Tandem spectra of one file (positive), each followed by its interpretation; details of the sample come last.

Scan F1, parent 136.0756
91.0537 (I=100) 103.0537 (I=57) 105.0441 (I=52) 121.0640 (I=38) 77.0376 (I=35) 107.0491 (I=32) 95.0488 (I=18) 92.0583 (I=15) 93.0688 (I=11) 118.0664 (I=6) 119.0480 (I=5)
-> The ion is C8H10NO+. May be an in-source fragment. Retention 0.6 min.

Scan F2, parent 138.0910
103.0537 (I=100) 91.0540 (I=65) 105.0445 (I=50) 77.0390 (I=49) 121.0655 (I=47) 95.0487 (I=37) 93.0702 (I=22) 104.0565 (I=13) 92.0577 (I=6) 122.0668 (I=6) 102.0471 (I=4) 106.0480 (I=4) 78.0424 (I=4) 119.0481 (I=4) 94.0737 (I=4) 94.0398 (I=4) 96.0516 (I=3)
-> The ion is C8H12NO+. Likely class: Benzene and substituted derivatives. Retention 0.7 min.

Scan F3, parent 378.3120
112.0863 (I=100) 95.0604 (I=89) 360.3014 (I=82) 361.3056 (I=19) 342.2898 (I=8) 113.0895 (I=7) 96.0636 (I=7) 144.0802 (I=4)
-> Main product ions: 112.0863 C5H10N3+, 95.0604 C5H7N2+. Best ion formula, uncertain: C22H40N3O2+. Likely class: Fatty Acyls. Retention 5.5 min.

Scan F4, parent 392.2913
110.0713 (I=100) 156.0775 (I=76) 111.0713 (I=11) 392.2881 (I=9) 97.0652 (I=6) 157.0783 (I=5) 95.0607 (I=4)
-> Peaks explained: 110.0713 C5H8N3+, 97.0652 C6H9O+. Ion C22H38N3O3+, likely [M+H]+ of C22H37N3O3; structure open. Likely class: Carboxylic acids and derivatives. Retention 6.2 min.

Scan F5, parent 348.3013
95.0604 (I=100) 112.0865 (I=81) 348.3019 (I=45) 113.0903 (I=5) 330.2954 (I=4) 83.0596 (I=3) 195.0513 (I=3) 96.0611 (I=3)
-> Peaks explained: 112.0865 C5H10N3+, 95.0604 C5H7N2+. Ion C21H38N3O+, likely [M+H]+ of C21H37N3O; structure open. Likely class: Fatty Acyls. Retention 6.3 min.

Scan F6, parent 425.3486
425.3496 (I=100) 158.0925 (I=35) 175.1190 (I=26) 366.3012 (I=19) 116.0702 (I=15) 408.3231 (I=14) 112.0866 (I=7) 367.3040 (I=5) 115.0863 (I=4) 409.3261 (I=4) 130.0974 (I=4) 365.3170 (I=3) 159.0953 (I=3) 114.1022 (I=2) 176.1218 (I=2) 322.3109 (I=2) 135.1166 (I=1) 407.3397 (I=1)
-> Main product ions: 408.3231 C23H42N3O3+, 366.3012 C22H40NO3+, 175.1190 C6H15N4O2+, 158.0925 C6H12N3O2+, 116.0702 C5H10NO2+, 112.0866 C5H10N3+. Ion C23H45N4O3+, likely [M+H]+ of C23H44N4O3; structure open. Retention 6.4 min.

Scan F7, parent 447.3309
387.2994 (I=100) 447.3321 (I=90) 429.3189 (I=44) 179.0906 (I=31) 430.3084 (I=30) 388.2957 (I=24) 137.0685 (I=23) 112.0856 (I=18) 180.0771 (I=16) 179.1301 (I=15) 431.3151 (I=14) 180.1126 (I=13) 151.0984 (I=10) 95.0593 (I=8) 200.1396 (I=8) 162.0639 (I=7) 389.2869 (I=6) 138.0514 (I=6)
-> Ion C23H44N4NaO3+, likely [M+Na]+ of C23H44N4O3; structure open. Likely class: Carboxylic acids and derivatives. This ion alone may not settle the call. Retention 6.5 min.

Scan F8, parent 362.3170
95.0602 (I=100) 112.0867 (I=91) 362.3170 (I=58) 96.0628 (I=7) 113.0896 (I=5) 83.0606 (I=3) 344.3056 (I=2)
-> The ion is C22H40N3O+. Likely class: Fatty Acyls. Retention 6.5 min.

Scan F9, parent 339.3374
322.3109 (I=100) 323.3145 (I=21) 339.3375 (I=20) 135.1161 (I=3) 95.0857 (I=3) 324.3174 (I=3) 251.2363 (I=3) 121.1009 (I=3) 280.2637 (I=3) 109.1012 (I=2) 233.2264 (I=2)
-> Ion C21H43N2O+, likely [M+H]+ of C21H42N2O; structure open. Retention 6.5 min.

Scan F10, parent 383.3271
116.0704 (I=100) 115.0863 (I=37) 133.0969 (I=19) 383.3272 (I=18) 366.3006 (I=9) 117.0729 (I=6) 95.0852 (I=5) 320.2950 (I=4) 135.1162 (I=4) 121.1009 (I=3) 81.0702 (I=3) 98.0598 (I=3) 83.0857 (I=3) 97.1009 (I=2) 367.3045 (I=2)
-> Assigned ions: 366.3006 C22H40NO3+, 320.2950 C21H38NO+, 133.0969 C5H13N2O2+, 116.0704 C5H10NO2+, 115.0863 C5H11N2O+, 95.0852 C7H11+. The ion is C22H43N2O3+. Likely class: Carboxylic acids and derivatives. Retention 6.6 min.

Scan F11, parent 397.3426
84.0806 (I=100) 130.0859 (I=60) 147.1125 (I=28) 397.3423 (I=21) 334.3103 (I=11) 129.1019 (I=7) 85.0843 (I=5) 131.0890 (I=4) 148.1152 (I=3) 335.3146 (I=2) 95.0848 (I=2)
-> Fragments: 334.3103 C22H40NO+, 147.1125 C6H15N2O2+, 130.0859 C6H12NO2+, 84.0806 C5H10N+. The ion is C23H45N2O3+. Likely class: Carboxylic acids and derivatives. May be an in-source fragment. Retention 6.7 min.

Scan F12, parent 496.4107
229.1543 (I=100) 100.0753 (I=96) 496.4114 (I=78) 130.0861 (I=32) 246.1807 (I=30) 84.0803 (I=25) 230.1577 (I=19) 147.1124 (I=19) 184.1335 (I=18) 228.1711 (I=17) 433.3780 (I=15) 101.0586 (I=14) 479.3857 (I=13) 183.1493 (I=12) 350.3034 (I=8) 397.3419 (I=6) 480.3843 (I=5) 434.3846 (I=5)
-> Fragments: 229.1543 C11H21N2O3+, 130.0861 C6H12NO2+, 100.0753 C5H10NO+. Ion C28H54N3O4+, likely [M+H]+ of C28H53N3O4; structure open. Likely class: Carboxylic acids and derivatives. Retention 6.7 min.

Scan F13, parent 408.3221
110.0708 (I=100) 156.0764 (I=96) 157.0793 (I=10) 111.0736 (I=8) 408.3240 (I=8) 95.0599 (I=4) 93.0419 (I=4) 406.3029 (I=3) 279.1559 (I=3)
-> Assigned ions: 156.0764 C6H10N3O2+, 110.0708 C5H8N3+. The ion is C23H42N3O3+. Likely class: Carboxylic acids and derivatives. Retention 6.7 min.

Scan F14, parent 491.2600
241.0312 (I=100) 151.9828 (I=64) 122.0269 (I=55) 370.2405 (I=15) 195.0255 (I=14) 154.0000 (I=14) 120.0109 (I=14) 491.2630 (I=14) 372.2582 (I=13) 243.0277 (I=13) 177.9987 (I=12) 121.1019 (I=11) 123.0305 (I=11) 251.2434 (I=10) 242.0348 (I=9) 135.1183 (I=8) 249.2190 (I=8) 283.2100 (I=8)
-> Unknown. Retention 6.7 min.

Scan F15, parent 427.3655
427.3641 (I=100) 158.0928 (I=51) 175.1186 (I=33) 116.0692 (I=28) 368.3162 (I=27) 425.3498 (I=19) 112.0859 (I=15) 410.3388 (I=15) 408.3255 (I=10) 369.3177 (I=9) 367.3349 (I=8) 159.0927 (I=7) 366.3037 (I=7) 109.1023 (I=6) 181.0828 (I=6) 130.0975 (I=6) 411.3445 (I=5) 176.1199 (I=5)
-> Peaks explained: 175.1186 C6H15N4O2+, 158.0928 C6H12N3O2+. Ion C23H47N4O3+, likely [M+H]+ of C23H46N4O3; structure open. Likely class: Carboxylic acids and derivatives. Retention 6.8 min.
Ranked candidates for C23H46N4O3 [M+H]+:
- CCCCCCCCCCCCCCCCC(=O)NC(CCCNC(=N)N)C(=O)O (in silico), p=12%
- something else, p=88%

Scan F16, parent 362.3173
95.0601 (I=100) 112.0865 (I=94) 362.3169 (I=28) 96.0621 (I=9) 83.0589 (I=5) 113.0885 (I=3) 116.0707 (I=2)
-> Fragment formulas: 112.0865 C5H10N3+, 95.0601 C5H7N2+. Ion C22H40N3O+, likely [M+H]+ of C22H39N3O; structure open. Likely class: Fatty Acyls. Retention 6.9 min.

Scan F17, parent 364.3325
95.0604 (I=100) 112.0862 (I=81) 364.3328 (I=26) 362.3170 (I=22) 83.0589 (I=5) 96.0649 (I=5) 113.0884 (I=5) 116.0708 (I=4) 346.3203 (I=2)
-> Assigned ions: 112.0862 C5H10N3+, 95.0604 C5H7N2+. Ion C22H42N3O+, likely [M+H]+ of C22H41N3O; structure open. Likely class: Fatty Acyls. Retention 6.9 min.

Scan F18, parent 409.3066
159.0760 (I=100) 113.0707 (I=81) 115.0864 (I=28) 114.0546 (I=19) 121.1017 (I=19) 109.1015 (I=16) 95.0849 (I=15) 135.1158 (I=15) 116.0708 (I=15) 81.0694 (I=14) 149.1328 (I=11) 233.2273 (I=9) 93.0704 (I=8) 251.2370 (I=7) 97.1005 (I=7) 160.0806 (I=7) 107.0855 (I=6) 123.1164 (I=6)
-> Peaks explained: 159.0760 C6H11N2O3+, 121.1017 C9H13+, 114.0546 C5H8NO2+, 113.0707 C5H9N2O+, 109.1015 C8H13+, 95.0849 C7H11+. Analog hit: FA 17:1 amide of asparagine | [M+H]+ | delta +26.0157 | +C2H2. Formula C23H40N2O4, [M+H]+. The scaffold is a hypothesis. Retention 7.3 min.

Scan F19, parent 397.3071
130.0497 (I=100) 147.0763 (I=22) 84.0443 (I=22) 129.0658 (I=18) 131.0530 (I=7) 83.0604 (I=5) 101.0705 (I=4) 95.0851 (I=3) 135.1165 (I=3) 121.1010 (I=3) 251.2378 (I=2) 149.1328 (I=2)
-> Main product ions: 147.0763 C5H11N2O3+, 130.0497 C5H8NO3+. The ion is C22H41N2O4+. Likely class: Carboxylic acids and derivatives. Retention 7.4 min.

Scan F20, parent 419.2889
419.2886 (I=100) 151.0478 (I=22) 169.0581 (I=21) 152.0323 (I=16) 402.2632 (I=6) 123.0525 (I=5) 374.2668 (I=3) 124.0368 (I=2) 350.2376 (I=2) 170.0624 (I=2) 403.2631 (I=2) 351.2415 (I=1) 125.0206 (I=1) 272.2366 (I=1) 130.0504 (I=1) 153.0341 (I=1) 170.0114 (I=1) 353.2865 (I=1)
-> Peaks explained: 169.0581 C5H10N2NaO3+, 151.0478 C5H8N2NaO2+. Ion C22H40N2NaO4+, likely [M+Na]+ of C22H40N2O4; structure open. Likely class: Carboxylic acids and derivatives. Retention 7.4 min.

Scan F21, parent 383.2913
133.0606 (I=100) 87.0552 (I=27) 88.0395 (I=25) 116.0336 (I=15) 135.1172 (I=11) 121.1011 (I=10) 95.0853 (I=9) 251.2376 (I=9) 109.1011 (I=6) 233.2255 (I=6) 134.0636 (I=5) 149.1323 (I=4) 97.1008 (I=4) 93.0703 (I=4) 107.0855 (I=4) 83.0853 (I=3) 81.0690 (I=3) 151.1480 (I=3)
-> Assigned ions: 135.1172 C10H15+, 133.0606 C4H9N2O3+, 121.1011 C9H13+, 116.0336 C4H6NO3+, 88.0395 C3H6NO2+, 87.0552 C3H7N2O+. The ion is C21H39N2O4+. Likely class: Carboxylic acids and derivatives. Retention 7.4 min.

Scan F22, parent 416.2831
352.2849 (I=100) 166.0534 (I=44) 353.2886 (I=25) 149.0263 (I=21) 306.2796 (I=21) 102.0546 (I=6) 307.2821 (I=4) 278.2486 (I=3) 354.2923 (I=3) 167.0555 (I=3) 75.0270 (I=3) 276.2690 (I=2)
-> Main product ions: 352.2849 C21H38NO3+, 306.2796 C20H36NO+, 166.0534 C5H12NO3S+, 149.0263 C5H9O3S+. The ion is C22H42NO4S+. Likely class: Carboxylic acids and derivatives. Retention 7.4 min.

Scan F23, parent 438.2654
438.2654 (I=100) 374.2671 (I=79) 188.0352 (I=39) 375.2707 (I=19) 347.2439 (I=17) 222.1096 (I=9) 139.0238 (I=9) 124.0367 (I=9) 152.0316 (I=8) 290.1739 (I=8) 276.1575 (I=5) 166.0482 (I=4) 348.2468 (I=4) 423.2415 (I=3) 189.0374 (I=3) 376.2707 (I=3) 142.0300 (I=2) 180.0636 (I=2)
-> Assigned ions: 374.2671 C21H37NNaO3+, 222.1096 C10H17NNaO3+, 188.0352 C5H11NNaO3S+. Ion C22H41NNaO4S+, likely [M+Na]+ of C22H41NO4S; structure open. Likely class: Carboxylic acids and derivatives. Retention 7.5 min.

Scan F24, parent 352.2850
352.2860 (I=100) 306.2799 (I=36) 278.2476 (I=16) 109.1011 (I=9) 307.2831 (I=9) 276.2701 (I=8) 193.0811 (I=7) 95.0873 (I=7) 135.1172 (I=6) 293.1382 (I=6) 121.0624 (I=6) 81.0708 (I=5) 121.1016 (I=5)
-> Main product ions: 306.2799 C20H36NO+, 278.2476 C18H32NO+. The ion is C21H38NO3+. Retention 7.5 min.

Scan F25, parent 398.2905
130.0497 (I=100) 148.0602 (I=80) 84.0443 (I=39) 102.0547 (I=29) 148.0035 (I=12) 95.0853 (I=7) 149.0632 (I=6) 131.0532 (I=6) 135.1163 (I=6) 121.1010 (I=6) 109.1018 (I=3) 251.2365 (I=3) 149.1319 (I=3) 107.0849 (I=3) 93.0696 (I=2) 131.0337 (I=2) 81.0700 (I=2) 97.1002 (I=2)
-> Fragment formulas: 148.0602 C5H10NO4+, 130.0497 C5H8NO3+, 84.0443 C4H6NO+. The ion is C22H40NO5+. Retention 7.6 min.

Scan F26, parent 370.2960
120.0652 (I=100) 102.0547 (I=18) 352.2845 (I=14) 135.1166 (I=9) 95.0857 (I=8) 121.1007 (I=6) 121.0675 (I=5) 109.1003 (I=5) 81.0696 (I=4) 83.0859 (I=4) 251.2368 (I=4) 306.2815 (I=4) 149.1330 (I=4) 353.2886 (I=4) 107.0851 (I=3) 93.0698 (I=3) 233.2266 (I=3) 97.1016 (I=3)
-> Fragment formulas: 352.2845 C21H38NO3+, 135.1166 C10H15+, 121.1007 C9H13+, 120.0652 C4H10NO3+, 102.0547 C4H8NO2+, 95.0857 C7H11+. The ion is C21H40NO4+. Likely class: Carboxylic acids and derivatives. Retention 7.6 min.

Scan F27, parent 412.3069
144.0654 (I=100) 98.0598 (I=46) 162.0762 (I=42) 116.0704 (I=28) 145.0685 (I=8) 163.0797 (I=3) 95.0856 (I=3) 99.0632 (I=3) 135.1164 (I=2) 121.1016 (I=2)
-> The ion is C23H42NO5+. Likely class: Fatty Acyls. Retention 7.7 min.

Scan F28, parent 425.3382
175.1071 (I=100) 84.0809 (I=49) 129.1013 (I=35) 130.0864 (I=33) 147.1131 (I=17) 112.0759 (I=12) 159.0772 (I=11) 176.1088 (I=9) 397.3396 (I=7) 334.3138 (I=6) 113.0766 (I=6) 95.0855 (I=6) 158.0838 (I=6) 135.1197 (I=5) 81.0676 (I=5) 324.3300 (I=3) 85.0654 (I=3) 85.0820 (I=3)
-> Peaks explained: 175.1071 C7H15N2O3+, 129.1013 C6H13N2O+, 84.0809 C5H10N+. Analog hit: FA 17:1 amide of lysine | [M+H]+ | delta +27.9949 | +CO. So [M+H]+ of C24H44N2O4. Treat the relationship as a lead only. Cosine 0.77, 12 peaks. Retention 7.7 min.

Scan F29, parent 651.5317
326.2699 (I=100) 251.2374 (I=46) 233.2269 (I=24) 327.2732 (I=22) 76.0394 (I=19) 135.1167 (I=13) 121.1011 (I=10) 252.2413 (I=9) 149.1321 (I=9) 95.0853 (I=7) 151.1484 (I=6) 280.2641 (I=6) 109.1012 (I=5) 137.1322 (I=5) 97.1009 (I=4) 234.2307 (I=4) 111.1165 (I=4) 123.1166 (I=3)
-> Peaks explained: 326.2699 C19H36NO3+, 251.2374 C17H31O+, 233.2269 C17H29+. The ion is C38H71N2O6+. Likely class: Carboxylic acids and derivatives. Retention 7.9 min.

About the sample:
Acquired on: maXis
Study design: Crude synthetic mixtures of N-acyl amides, made with fatty acids of different chain lengths and unsaturation, were analysed by LC-MS/MS. The spectra serve as reference standards for reverse metabolomics searches of public datasets. There is no biological comparison.
Run details: run type: standard; material: synthetic N-acyl amide mixture from C17:1 fatty acid; method: LC-MS/MS positive mode, maXis Q-ToF
Dataset: Synthetic mixtures of acyl amides
